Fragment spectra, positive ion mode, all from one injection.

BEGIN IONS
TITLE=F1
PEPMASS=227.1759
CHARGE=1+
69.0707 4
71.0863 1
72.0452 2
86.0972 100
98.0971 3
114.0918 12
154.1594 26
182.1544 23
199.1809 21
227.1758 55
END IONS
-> Composition C12H23N2O2+; not identified further. Likely class: Carboxylic acids and derivatives. May be an in-source fragment. tR 6.2 min.
Fragment ions: 86.0972 = C5H12N+ loss of C7H11NO2; 114.0918 = C6H12NO+ loss of C6H11NO; 154.1594 = C10H20N+ loss of C2H3NO2; 182.1544 = C11H20NO+ loss of CH3NO; 199.1809 = C11H23N2O+ loss of CO; 227.1758 = C12H23N2O2+ (precursor)

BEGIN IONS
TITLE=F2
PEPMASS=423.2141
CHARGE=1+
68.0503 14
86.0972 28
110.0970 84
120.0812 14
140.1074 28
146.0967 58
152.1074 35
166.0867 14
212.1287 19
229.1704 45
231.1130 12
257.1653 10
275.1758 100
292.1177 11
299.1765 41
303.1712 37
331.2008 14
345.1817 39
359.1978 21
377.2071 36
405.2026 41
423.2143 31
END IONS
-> C21H31N2O7+; most likely C21H30N2O7 as [M+H]+. No structure assigned. tR 6.2 min.
Fragment ions: 68.0503 = C4H6N+; 86.0972 = C5H12N+; 110.0970 = C7H12N+; 120.0812 = C8H10N+; 140.1074 = C8H14NO+; 146.0967 = C10H12N+; 152.1074 = C9H14NO+; 166.0867 = C9H12NO2+; 212.1287 = C11H18NO3+; 229.1704 = C15H21N2+ loss of C6H10O7; 231.1130 = C13H15N2O2+ loss of C8H16O5; 257.1653 = C16H21N2O+ loss of C5H10O6; 275.1758 = C16H23N2O2+ loss of C5H8O5; 292.1177 = C15H18NO5+ loss of C6H13NO2; 299.1765 = C18H23N2O2+ loss of C3H8O5; 303.1712 = C17H23N2O3+ loss of C4H8O4; 345.1817 = C19H25N2O4+ loss of C2H6O3; 359.1978 = C20H27N2O4+ loss of CH2O2 + H2O; 377.2071 = C20H29N2O5+ loss of CH2O2; 405.2026 = C21H29N2O6+ loss of H2O; 423.2143 = C21H31N2O7+ (precursor)

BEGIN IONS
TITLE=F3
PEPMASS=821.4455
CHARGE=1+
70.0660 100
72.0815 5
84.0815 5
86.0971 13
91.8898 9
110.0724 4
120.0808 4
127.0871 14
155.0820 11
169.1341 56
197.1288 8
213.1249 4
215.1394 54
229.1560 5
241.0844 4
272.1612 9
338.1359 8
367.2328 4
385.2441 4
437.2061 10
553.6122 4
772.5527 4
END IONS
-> C38H61N8O12+; most likely C38H60N8O12 as [M+H]+. No structure assigned. Likely class: Polypeptides. tR 6.2 min.
Possible structures for C38H60N8O12 [M+H]+ (probability): CC(C)CC(NC(=O)C(NC(=O)C1CCCN1C(=O)C(CCC(=O)O)NC(=O)C1CCC(=O)N1)C(C)C)C(=O)NCC(=O)N1CCCC1C(=O)NC(C(=O)O)C(C)C (in silico) 0.19; something else 0.81
Fragment ions: 70.0660 = C4H8N+; 72.0815 = C4H10N+; 84.0815 = C5H10N+; 86.0971 = C5H12N+; 110.0724 = C5H8N3+; 120.0808 = C8H10N+; 127.0871 = C6H11N2O+; 155.0820 = C7H11N2O2+; 169.1341 = C9H17N2O+; 197.1288 = C10H17N2O2+; 213.1249 = C10H17N2O3+; 215.1394 = C10H19N2O3+; 229.1560 = C11H21N2O3+; 241.0844 = C11H9N6O+; 272.1612 = C12H22N3O4+

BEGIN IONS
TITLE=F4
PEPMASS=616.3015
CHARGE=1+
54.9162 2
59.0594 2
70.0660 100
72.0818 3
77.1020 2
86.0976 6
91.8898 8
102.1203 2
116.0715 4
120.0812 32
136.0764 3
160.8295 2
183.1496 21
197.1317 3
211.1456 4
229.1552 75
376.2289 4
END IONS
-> C30H42N5O9+; most likely C30H41N5O9 as [M+H]+. No structure assigned. tR 6.7 min.
Possible structures for C30H41N5O9 [M+H]+ (probability): CCC(C)C(NC(=O)C1CCCN1C(=O)C(Cc1ccccc1)NC(=O)C(CCC(=O)O)NC(=O)C1CCC(=O)N1)C(=O)O (in silico) 0.12; CC(C)CC(NC(=O)C1CCCN1C(=O)C(Cc1ccccc1)NC(=O)C(CCC(=O)O)NC(=O)C1CCC(=O)N1)C(=O)O (in silico) 0.09; something else 0.79
Fragment ions: 70.0660 = C4H8N+; 86.0976 = C5H12N+; 116.0715 = C5H10NO2+; 120.0812 = C8H10N+; 183.1496 = C10H19N2O+; 211.1456 = C11H19N2O2+; 229.1552 = C11H21N2O3+

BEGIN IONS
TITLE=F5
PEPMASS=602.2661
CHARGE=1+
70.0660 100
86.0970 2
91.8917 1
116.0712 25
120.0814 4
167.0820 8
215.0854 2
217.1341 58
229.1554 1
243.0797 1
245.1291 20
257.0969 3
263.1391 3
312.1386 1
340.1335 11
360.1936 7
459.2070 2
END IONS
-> C29H40N5O7S+; most likely C29H39N5O7S as [M+H]+. No structure assigned. Likely class: Polypeptides. tR 6.7 min.
Possible structures for C29H39N5O7S [M+H]+ (probability): CSCCC(NC(=O)C1CCC(=O)N1)C(=O)N1CCCC1C(=O)NC(Cc1ccccc1)C(=O)N1CCCC1C(=O)O (in silico) 0.21; something else 0.79
Fragment ions: 70.0660 = C4H8N+; 116.0712 = C5H10NO2+; 120.0814 = C8H10N+; 167.0820 = C8H11N2O2+; 217.1341 = C13H17N2O+; 245.1291 = C14H17N2O2+; 340.1335 = C15H22N3O4S+

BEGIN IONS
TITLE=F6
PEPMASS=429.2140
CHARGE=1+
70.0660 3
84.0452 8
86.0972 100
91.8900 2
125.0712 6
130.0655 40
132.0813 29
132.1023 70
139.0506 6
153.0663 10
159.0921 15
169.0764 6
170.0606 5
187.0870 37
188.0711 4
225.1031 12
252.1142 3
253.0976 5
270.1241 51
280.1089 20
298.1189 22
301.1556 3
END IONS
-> C22H29N4O5+; most likely C22H28N4O5 as [M+H]+. No structure assigned. Likely class: Carboxylic acids and derivatives. tR 6.8 min.
Possible structures for C22H28N4O5 [M+H]+ (probability): CC(C)CC(NC(=O)C(Cc1c[nH]c2ccccc12)NC(=O)C1CCC(=O)N1)C(=O)O (in silico) 0.08; CCC(C)C(NC(=O)C(Cc1c[nH]c2ccccc12)NC(=O)C1CCC(=O)N1)C(=O)O (in silico) 0.06; something else 0.86
Fragment ions: 84.0452 = C4H6NO+; 86.0972 = C5H12N+; 125.0712 = C6H9N2O+; 130.0655 = C9H8N+; 132.0813 = C9H10N+; 132.1023 = C6H14NO2+; 139.0506 = C6H7N2O2+; 153.0663 = C7H9N2O2+; 159.0921 = C10H11N2+; 169.0764 = C11H9N2+; 170.0606 = C11H8NO+; 187.0870 = C11H11N2O+; 225.1031 = C14H13N2O+; 253.0976 = C15H13N2O2+ loss of C7H16N2O3; 270.1241 = C15H16N3O2+ loss of C7H13NO3; 280.1089 = C16H14N3O2+ loss of C6H15NO3; 298.1189 = C16H16N3O3+ loss of C6H13NO2

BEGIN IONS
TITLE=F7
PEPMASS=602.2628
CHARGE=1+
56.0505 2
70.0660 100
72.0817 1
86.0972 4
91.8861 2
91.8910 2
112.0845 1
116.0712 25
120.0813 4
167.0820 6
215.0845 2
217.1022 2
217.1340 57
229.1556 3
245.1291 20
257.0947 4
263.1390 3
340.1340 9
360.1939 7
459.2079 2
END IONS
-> C29H40N5O7S+; most likely C29H39N5O7S as [M+H]+. No structure assigned. Likely class: Polypeptides. tR 6.8 min.
Possible structures for C29H39N5O7S [M+H]+ (probability): CSCCC(NC(=O)C1CCC(=O)N1)C(=O)N1CCCC1C(=O)NC(Cc1ccccc1)C(=O)N1CCCC1C(=O)O (in silico) 0.21; something else 0.79
Fragment ions: 70.0660 = C4H8N+; 116.0712 = C5H10NO2+; 120.0813 = C8H10N+; 167.0820 = C8H11N2O2+; 217.1340 = C13H17N2O+; 245.1291 = C14H17N2O2+; 340.1340 = C15H22N3O4S+

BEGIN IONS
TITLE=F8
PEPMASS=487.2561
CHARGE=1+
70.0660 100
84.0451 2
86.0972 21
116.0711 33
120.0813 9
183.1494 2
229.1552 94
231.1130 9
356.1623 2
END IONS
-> Composition C25H35N4O6+; not identified further. tR 6.8 min.
Fragment ions: 70.0660 = C4H8N+; 86.0972 = C5H12N+; 116.0711 = C5H10NO2+; 120.0813 = C8H10N+; 229.1552 = C11H21N2O3+; 231.1130 = C13H15N2O2+

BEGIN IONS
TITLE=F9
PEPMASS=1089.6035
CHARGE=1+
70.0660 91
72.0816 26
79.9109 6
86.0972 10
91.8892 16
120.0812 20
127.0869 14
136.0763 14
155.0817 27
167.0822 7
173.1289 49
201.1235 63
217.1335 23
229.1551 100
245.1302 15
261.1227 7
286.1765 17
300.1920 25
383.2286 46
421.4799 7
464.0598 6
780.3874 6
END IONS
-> C55H81N10O13+; most likely C55H80N10O13 as [M+H]+. No structure assigned. tR 6.8 min.
Possible structures for C55H80N10O13 [M+H]+ (probability): CCC(C)C(NC(=O)C1CCCN1C(=O)CNC(=O)C1CCCN1C(=O)C(Cc1ccccc1)NC(=O)C1CCCN1C(=O)C(Cc1ccc(O)cc1)NC(=O)C(NC(=O)C(CC(C)C)NC(=O)C(N)CO)C(C)C)C(=O)O 0.49; something else 0.51
Fragment ions: 70.0660 = C4H8N+; 72.0816 = C4H10N+; 86.0972 = C5H12N+; 120.0812 = C8H10N+; 127.0869 = C6H11N2O+; 136.0763 = C8H10NO+; 155.0817 = C7H11N2O2+; 167.0822 = C8H11N2O2+; 173.1289 = C8H17N2O2+; 201.1235 = C9H17N2O3+; 217.1335 = C13H17N2O+; 229.1551 = C11H21N2O3+; 245.1302 = C14H17N2O2+; 286.1765 = C13H24N3O4+; 300.1920 = C14H26N3O4+; 421.4799 = C30H61+

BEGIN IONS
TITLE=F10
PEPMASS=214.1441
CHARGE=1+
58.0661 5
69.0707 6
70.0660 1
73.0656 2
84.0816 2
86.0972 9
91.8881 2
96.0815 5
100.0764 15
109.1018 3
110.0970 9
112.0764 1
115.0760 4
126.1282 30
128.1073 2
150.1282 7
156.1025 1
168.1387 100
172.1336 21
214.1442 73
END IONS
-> C11H20NO3+; most likely C11H19NO3 as [M+H]+. No structure assigned. tR 7.0 min.
Possible structures for C11H19NO3 [M+H]+ (probability): 4-methyl-2-[[(Z)-4-oxopent-2-en-2-yl]amino]pentanoic acid, CC(=O)C=C(C)NC(CC(C)C)C(=O)O 0.30; CCC(C)C(NC(C)=CC(C)=O)C(=O)O (in silico) 0.03; something else 0.67
Fragment ions: 58.0661 = C3H8N+ loss of C8H12O3; 69.0707 = C5H9+ loss of C6H11NO3; 86.0972 = C5H12N+ loss of C6H8O3; 96.0815 = C6H10N+ loss of C5H10O3; 100.0764 = C5H10NO+ loss of C6H10O2; 110.0970 = C7H12N+ loss of C4H8O3; 115.0760 = C6H11O2+ loss of C5H9NO; 126.1282 = C8H16N+ loss of C3H4O3; 150.1282 = C10H16N+ loss of CH2O2 + H2O; 168.1387 = C10H18NO+ loss of CH2O2; 172.1336 = C9H18NO2+ loss of C2H2O; 214.1442 = C11H20NO3+ (precursor)

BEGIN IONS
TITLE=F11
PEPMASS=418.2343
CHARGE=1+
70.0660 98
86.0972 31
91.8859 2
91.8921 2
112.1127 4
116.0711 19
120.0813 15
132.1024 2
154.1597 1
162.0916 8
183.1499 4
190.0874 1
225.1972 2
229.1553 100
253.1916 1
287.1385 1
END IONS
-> C22H32N3O5+; most likely C22H31N3O5 as [M+H]+. No structure assigned. tR 7.1 min.
Possible structures for C22H31N3O5 [M+H]+ (probability): CC(=O)NC(Cc1ccccc1)C(=O)NC(CC(C)C)C(=O)N1CCCC1C(=O)O (in silico) 0.10; something else 0.90
Fragment ions: 70.0660 = C4H8N+; 86.0972 = C5H12N+; 116.0711 = C5H10NO2+; 120.0813 = C8H10N+; 162.0916 = C10H12NO+; 229.1553 = C11H21N2O3+ loss of C11H11NO2

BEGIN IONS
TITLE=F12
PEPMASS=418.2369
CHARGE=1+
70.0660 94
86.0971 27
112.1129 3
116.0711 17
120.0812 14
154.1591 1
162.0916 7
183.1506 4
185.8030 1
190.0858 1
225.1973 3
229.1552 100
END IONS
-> C22H32N3O5+; most likely C22H31N3O5 as [M+H]+. No structure assigned. tR 7.1 min.
Possible structures for C22H31N3O5 [M+H]+ (probability): CC(=O)NC(Cc1ccccc1)C(=O)NC(CC(C)C)C(=O)N1CCCC1C(=O)O (in silico) 0.10; something else 0.90
Fragment ions: 70.0660 = C4H8N+; 86.0971 = C5H12N+; 116.0711 = C5H10NO2+; 120.0812 = C8H10N+; 162.0916 = C10H12NO+; 183.1506 = C10H19N2O+; 229.1552 = C11H21N2O3+ loss of C11H11NO2

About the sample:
Organism or sample type: Bacteroides vulgatus
Mass spectrometer: Q Exactive
Run details: method: C18 reverse phase, positive ESI, Q Exactive; time: 18 h; strain: ATCC 8482; extract: methanol-water 1:1; treatment: no chemical mixture (control)
Project: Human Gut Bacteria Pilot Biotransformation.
Keywords: biotransformation, hamburger
MassIVE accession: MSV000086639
